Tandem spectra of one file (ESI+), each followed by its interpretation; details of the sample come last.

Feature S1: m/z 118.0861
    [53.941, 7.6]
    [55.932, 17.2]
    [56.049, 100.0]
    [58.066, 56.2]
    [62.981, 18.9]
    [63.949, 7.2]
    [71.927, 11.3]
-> Ion formula C5H12NO2+; adduct and structure open. tR 2 s.
Annotated peaks: 56.049: C3H6N+ | 58.066: C3H8N+

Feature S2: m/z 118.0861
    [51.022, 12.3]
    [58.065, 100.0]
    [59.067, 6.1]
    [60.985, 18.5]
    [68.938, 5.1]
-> Ion formula C5H12NO2+; adduct and structure open. tR 9 s.
Annotated peaks: 51.022: C4H3+ | 58.065: C3H8N+

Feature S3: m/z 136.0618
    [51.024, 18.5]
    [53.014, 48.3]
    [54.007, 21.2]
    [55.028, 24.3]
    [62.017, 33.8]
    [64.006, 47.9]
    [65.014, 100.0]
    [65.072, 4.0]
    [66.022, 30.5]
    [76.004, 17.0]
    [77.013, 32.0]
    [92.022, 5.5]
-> Ion formula C5H6N5+; adduct and structure open. tR 28 s.
Annotated peaks: 53.014: C2HN2+ | 55.028: C2H3N2+ | 65.014: C3HN2+ | 77.013: C4HN2+

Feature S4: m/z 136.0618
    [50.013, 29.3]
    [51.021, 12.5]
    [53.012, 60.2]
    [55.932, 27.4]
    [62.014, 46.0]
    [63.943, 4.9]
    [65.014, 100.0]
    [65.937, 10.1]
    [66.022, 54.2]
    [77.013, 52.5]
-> Ion formula C5H6N5+; adduct and structure open. tR 30 s.
Annotated peaks: 53.012: C2HN2+ | 65.014: C3HN2+ | 77.013: C4HN2+

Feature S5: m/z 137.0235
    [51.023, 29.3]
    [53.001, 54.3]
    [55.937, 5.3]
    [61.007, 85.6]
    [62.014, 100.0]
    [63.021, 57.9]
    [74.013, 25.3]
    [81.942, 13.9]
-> Ion formula C7H5O3+; adduct and structure open. tR 34 s.
Annotated peaks: 51.023: C4H3+ | 53.001: C3HO+ | 63.021: C5H3+

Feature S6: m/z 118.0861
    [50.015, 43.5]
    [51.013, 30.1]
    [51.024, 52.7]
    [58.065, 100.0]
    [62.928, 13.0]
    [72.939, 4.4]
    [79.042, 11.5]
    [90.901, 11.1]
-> Ion formula C5H12NO2+; adduct and structure open. tR 37 s.
Annotated peaks: 51.024: C4H3+ | 58.065: C3H8N+

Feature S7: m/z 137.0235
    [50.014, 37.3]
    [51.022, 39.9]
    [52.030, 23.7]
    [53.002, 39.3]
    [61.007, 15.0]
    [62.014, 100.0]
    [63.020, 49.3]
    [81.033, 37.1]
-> Ion formula C7H5O3+; adduct and structure open. tR 45 s.
Annotated peaks: 51.022: C4H3+ | 53.002: C3HO+ | 81.033: C5H5O+

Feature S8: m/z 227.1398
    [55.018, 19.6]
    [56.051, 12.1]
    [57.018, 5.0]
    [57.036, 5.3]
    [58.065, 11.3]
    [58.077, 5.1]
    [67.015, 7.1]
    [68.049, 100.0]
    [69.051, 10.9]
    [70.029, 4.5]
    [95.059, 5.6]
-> C11H19N2O3+; most likely C11H18N2O3 as [M+H]+. No structure assigned. tR 57 s.
Chance of each structure for C11H18N2O3 [M+H]+: CC(C)CC1NC(=O)C2C(O)CCN2C1=O, p=0.10 | cyclo(L-Leu-L-4-Hyp), CC(C)CC1NC(=O)C2CC(O)CN2C1=O, p=0.09 | CCC(C)C1NC(=O)C2C(O)CCN2C1=O, p=0.06 | CCC(C)C1NC(=O)C2CC(O)CN2C1=O, p=0.04 | other, p=0.71
Annotated peaks: 55.018: C3H3O+ | 56.051: C3H6N+ | 58.065: C3H8N+ | 68.049: C4H6N+ | 70.029: C3H4NO+ | 95.059: C5H7N2+

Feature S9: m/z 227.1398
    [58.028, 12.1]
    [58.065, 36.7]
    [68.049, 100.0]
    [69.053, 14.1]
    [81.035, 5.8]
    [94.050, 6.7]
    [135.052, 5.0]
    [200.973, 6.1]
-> C11H19N2O3+; most likely C11H18N2O3 as [M+H]+. No structure assigned. tR 59 s.
Chance of each structure for C11H18N2O3 [M+H]+: CC(C)CC1NC(=O)C2C(O)CCN2C1=O, p=0.10 | cyclo(L-Leu-L-4-Hyp), CC(C)CC1NC(=O)C2CC(O)CN2C1=O, p=0.09 | CCC(C)C1NC(=O)C2C(O)CCN2C1=O, p=0.06 | CCC(C)C1NC(=O)C2CC(O)CN2C1=O, p=0.04 | other, p=0.71
Annotated peaks: 58.028: C2H4NO+ | 58.065: C3H8N+ | 68.049: C4H6N+ | 81.035: C5H5O+ | 94.050: C2H8NO3+

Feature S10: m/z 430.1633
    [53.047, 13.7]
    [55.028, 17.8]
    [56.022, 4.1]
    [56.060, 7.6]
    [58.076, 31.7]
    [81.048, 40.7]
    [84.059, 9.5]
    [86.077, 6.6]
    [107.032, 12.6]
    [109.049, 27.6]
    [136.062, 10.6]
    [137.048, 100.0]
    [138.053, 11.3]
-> No confident match or formula. tR 73 s.

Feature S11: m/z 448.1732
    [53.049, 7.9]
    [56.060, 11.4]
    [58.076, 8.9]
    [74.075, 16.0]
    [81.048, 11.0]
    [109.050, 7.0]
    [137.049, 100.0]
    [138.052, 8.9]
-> Unknown. tR 73 s.

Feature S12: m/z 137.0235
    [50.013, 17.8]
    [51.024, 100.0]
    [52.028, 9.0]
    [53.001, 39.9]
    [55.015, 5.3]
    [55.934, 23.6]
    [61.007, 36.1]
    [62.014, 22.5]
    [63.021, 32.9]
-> Ion formula C7H5O3+; adduct and structure open. tR 84 s.
Annotated peaks: 51.024: C4H3+ | 53.001: C3HO+ | 63.021: C5H3+

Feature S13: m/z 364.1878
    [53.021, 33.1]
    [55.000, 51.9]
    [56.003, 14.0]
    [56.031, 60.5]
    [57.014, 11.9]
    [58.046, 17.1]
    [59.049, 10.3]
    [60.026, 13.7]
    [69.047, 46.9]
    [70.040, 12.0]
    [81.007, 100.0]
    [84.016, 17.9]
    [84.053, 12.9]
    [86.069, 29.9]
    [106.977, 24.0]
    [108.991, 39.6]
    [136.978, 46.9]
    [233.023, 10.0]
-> No annotation. tR 91 s.

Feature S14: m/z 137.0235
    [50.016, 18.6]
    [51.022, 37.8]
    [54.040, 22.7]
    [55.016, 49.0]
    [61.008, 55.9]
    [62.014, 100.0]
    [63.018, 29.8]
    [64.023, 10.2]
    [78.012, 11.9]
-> Ion formula C7H5O3+; adduct and structure open. tR 102 s.
Annotated peaks: 51.022: C4H3+ | 55.016: C3H3O+

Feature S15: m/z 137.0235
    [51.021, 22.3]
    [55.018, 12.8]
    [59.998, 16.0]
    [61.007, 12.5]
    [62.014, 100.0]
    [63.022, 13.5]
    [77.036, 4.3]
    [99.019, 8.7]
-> Ion formula C7H5O3+; adduct and structure open. tR 103 s.
Annotated peaks: 55.018: C3H3O+ | 63.022: C5H3+

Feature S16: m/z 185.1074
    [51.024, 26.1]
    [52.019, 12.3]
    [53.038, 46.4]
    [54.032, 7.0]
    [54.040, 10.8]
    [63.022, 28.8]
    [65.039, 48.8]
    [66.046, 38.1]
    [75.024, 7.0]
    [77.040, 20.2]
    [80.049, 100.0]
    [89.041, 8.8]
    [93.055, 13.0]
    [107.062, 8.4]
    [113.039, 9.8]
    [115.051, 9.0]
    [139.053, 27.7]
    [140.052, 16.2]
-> C12H13N2+; most likely C12H12N2 as [M+H]+. No structure assigned. tR 107 s.
Annotated peaks: 51.024: C4H3+ | 52.019: C3H2N+ | 53.038: C4H5+ | 54.032: C3H4N+ | 63.022: C5H3+ | 65.039: C5H5+ | 80.049: C5H6N+ | 113.039: C9H5+ | 139.053: C11H7+

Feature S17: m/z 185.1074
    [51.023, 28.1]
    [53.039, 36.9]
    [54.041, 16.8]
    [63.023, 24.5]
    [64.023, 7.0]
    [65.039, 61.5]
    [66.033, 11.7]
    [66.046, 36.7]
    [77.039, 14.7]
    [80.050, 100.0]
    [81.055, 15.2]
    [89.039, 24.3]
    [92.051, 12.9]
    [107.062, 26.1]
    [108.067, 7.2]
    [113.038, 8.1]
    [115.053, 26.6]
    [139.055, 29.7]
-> C12H13N2+; most likely C12H12N2 as [M+H]+. No structure assigned. tR 107 s.
Annotated peaks: 51.023: C4H3+ | 53.039: C4H5+ | 63.023: C5H3+ | 65.039: C5H5+ | 66.033: C4H4N+ | 77.039: C6H5+ | 80.050: C5H6N+ | 89.039: C7H5+ | 92.051: C6H6N+ | 113.038: C9H5+ | 115.053: C9H7+ | 139.055: C11H7+

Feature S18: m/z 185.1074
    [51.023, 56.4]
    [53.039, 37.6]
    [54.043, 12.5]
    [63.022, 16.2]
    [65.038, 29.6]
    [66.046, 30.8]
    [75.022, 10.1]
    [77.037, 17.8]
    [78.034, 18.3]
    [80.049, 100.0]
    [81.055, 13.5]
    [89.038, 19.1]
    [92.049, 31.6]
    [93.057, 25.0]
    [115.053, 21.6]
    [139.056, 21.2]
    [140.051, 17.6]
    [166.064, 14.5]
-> C12H13N2+; most likely C12H12N2 as [M+H]+. No structure assigned. tR 108 s.
Annotated peaks: 51.023: C4H3+ | 53.039: C4H5+ | 63.022: C5H3+ | 65.038: C5H5+ | 77.037: C6H5+ | 78.034: C5H4N+ | 80.049: C5H6N+ | 89.038: C7H5+ | 92.049: C6H6N+ | 115.053: C9H7+ | 140.051: C10H6N+

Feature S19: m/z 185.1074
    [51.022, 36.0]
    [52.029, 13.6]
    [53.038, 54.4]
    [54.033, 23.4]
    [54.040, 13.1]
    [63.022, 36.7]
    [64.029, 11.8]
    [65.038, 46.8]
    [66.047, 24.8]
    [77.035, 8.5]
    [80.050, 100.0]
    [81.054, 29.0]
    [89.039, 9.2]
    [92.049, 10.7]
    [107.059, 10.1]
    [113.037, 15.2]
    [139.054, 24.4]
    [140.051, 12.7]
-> C12H13N2+; most likely C12H12N2 as [M+H]+. No structure assigned. tR 108 s.
Annotated peaks: 51.022: C4H3+ | 53.038: C4H5+ | 54.033: C3H4N+ | 63.022: C5H3+ | 65.038: C5H5+ | 80.050: C5H6N+ | 89.039: C7H5+ | 92.049: C6H6N+ | 107.059: C6H7N2+ | 113.037: C9H5+ | 139.054: C11H7+

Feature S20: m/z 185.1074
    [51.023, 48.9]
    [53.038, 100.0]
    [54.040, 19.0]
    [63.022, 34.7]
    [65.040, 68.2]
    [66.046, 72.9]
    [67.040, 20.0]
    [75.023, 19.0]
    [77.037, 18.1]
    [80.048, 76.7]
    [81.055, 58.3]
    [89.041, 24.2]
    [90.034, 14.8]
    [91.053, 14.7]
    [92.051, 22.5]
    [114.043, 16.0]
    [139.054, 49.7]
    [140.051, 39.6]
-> C12H13N2+; most likely C12H12N2 as [M+H]+. No structure assigned. tR 109 s.
Annotated peaks: 51.023: C4H3+ | 53.038: C4H5+ | 63.022: C5H3+ | 77.037: C6H5+ | 80.048: C5H6N+ | 90.034: C6H4N+ | 91.053: C7H7+ | 139.054: C11H7+

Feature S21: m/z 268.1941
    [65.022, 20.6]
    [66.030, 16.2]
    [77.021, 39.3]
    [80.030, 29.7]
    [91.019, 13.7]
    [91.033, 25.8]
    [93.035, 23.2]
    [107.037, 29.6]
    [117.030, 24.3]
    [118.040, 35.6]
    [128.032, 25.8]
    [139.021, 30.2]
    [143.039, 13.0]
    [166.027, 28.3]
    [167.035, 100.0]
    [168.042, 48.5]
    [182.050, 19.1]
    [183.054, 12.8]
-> Unknown. tR 110 s.

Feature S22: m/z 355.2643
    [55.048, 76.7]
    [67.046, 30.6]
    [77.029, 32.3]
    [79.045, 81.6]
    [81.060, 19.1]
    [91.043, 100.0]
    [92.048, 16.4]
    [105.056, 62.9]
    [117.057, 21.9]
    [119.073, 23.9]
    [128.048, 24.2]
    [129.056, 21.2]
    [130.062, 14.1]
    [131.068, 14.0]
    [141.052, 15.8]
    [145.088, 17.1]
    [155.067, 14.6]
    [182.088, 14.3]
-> No annotation. tR 112 s.

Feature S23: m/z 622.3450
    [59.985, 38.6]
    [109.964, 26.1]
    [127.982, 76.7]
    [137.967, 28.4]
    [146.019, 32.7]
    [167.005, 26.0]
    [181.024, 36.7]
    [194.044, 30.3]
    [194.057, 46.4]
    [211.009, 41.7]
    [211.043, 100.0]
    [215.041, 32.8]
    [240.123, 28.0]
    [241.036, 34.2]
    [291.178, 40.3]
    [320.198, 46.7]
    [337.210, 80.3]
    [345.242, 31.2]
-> No confident match or formula. tR 114 s.

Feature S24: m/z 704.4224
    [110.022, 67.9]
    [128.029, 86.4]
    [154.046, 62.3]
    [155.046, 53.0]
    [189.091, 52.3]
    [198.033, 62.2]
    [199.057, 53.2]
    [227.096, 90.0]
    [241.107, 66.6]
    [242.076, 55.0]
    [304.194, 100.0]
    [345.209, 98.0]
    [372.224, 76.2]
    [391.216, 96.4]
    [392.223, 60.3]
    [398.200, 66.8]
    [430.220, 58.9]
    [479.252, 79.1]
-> No annotation. tR 145 s.

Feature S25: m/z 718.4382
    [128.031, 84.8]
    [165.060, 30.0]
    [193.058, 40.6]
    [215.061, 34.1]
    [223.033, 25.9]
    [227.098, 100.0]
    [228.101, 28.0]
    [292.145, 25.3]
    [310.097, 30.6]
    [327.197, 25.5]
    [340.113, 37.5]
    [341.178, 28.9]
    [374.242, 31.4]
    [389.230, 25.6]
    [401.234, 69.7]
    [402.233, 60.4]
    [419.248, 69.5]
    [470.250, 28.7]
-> Unassigned. tR 148 s.

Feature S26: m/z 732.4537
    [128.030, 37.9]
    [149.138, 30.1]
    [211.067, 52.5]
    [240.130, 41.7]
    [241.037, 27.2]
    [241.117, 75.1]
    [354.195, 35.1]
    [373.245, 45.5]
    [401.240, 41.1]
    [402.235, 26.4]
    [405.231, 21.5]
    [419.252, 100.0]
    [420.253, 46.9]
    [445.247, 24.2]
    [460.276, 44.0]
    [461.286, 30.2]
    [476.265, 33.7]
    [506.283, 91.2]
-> Unassigned. tR 152 s.

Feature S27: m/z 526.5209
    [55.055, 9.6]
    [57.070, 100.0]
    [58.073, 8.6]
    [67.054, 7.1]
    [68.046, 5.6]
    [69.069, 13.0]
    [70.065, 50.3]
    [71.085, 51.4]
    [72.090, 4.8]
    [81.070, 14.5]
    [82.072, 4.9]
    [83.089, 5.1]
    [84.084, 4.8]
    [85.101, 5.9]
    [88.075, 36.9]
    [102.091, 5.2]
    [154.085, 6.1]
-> Ion formula C33H68NO3+; adduct and structure open. tR 154 s.
Annotated peaks: 55.055: C4H7+ | 57.070: C4H9+ | 67.054: C5H7+ | 69.069: C5H9+ | 71.085: C5H11+ | 81.070: C6H9+ | 85.101: C6H13+

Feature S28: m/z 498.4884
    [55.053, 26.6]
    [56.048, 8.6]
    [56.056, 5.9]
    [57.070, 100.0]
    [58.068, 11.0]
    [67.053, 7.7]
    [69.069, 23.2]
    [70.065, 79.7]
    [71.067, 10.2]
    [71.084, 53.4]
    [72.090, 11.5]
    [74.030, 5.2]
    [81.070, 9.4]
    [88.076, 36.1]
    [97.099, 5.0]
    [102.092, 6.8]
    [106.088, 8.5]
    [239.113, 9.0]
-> Ion formula C31H64NO3+; adduct and structure open. tR 155 s.
Annotated peaks: 55.053: C4H7+ | 57.070: C4H9+ | 67.053: C5H7+ | 69.069: C5H9+ | 71.084: C5H11+ | 81.070: C6H9+

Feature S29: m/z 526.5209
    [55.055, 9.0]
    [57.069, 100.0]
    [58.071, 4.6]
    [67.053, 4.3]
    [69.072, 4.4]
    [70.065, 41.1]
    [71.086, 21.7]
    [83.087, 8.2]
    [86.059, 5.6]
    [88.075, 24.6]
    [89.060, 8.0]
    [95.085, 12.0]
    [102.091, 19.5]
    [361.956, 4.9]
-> Ion formula C33H68NO3+; adduct and structure open. tR 157 s.
Annotated peaks: 55.055: C4H7+ | 57.069: C4H9+ | 67.053: C5H7+ | 71.086: C5H11+ | 95.085: C7H11+

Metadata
Sample origin: Antarctic bacteria
Mass spectrometer: Agilent QTOF
Medium: CGA
Title: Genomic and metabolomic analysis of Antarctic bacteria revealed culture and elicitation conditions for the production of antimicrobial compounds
